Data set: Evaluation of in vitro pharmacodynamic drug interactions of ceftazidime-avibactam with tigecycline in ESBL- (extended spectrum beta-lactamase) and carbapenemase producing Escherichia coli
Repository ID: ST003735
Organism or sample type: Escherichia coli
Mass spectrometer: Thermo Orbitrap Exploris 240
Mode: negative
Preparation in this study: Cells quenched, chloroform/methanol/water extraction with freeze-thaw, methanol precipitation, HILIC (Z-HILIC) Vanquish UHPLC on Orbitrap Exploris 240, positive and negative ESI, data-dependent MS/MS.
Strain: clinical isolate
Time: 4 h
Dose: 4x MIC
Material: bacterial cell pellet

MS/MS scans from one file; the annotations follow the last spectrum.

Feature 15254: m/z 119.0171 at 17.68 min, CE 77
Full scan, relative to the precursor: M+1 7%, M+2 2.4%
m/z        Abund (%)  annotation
59.9675    8
60.9752    20         CHOS-
76.9702    61         CHO2S-
94.9809    5
101.0065   7          C4H5OS-
110.0339   4
119.0172   100        C4H7O2S- precursor
Feature 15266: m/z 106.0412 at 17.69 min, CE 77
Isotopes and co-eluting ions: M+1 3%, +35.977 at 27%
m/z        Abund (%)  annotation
41.0146    64
65.0149    21         C3HN2-
80.0164    10
96.8655    10
106.0412   100        C5H4N3- precursor
Feature 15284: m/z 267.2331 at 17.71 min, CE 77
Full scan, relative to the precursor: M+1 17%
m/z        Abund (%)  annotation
50.0574    12
59.0139    10         C2H3O2-
143.1075   14         C8H15O2-
267.2320   100        C17H31O2- precursor
Feature 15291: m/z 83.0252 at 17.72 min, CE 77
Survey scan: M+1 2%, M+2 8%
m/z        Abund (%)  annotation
40.0068    6
40.0193    4          C2H2N-
41.0146    38
41.9986    11         CNO-
83.0253    100        C3H3N2O- precursor
Feature 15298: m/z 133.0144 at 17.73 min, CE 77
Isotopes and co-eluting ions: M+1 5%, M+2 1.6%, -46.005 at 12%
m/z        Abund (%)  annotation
41.0034    4          C2HO-
43.0190    11         C2H3O-
45.0024    4
71.0140    55         C3H3O2-
72.9935    12         C2HO3-
89.0246    10         C3H5O3-
115.0039   100        C4H3O4-
133.0144   42         C4H5O5- precursor
Feature 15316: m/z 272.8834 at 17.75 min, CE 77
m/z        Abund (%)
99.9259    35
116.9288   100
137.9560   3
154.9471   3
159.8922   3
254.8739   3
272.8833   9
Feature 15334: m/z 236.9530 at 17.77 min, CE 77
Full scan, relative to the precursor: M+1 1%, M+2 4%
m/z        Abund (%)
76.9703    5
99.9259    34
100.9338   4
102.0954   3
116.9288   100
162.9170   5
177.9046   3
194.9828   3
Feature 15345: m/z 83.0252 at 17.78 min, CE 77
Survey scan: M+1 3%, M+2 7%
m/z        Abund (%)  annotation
40.0067    5
41.0146    37
41.9986    8          CNO-
68.0019    6          C2N2O-•
83.0252    100        C3H3N2O- precursor
Feature 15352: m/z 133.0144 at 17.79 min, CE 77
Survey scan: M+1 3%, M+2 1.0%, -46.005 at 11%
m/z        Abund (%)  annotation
43.0190    17         C2H3O-
53.9833    4
57.0753    4
71.0140    68         C3H3O2-
72.9932    15         C2HO3-
89.0246    8          C3H5O3-
100.9301   4
115.0039   100        C4H3O4-
133.0146   44         C4H5O5- precursor
Feature 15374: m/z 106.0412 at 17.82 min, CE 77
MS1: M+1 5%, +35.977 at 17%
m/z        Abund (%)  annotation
41.0146    56
47.8987    14
55.9668    13
65.0149    35         C3HN2-
106.0414   100        C5H4N3- precursor
Feature 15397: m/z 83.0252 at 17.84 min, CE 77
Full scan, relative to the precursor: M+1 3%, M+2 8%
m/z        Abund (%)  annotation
40.0068    8
41.0146    33
41.9987    6          CNO-
68.0018    5          C2N2O-•
83.0253    100        C3H3N2O- precursor
Feature 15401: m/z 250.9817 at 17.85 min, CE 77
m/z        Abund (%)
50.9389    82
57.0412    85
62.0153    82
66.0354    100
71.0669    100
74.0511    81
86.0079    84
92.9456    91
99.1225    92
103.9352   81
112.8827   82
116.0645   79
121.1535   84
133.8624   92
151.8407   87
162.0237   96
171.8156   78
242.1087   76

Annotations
15254 (119.0171): Best ion formula, uncertain: C4H7O2S-. Class: Sulfonyls. Confidence 0.51.
15266 (106.0412): Likely formula C5H5N3 ([M-H]-, ion C5H4N3-). Confidence 0.90.
15284 (267.2331): Ion formula C17H31O2-; adduct and structure open. Confidence 0.98.
15291 (83.0252): Likely formula C3H4N2O ([M-H]-, ion C3H3N2O-).
Chance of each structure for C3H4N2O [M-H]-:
N-cyanoacetamide, CC(=O)NC#N (0.31)
something else (0.69)
15298 (133.0144): Neutral formula C4H6O5 ([M-H]-); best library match Malic acid, SMILES O=C(O)CC(O)C(=O)O. Class: Hydroxy acids and derivatives.
15316 (272.8834): No annotation.
15334 (236.9530): Unknown.
15345 (83.0252): Likely formula C3H4N2O ([M-H]-, ion C3H3N2O-). Confidence 0.98.
Chance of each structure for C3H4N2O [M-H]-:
N-cyanoacetamide, CC(=O)NC#N (0.43)
something else (0.57)
15352 (133.0144): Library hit: Malic acid; C4H6O5; [M-H]-; O=C(O)CC(O)C(=O)O. Regioisomers cannot be ruled out by MS2. (Organic acids and derivatives / Hydroxy acids and derivatives)
15374 (106.0412): Likely formula C5H5N3 ([M-H]-, ion C5H4N3-).
15397 (83.0252): Likely formula C3H4N2O ([M-H]-, ion C3H3N2O-).
Chance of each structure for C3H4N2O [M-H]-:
N-cyanoacetamide, CC(=O)NC#N (0.43)
something else (0.57)
15401 (250.9817): No annotation.
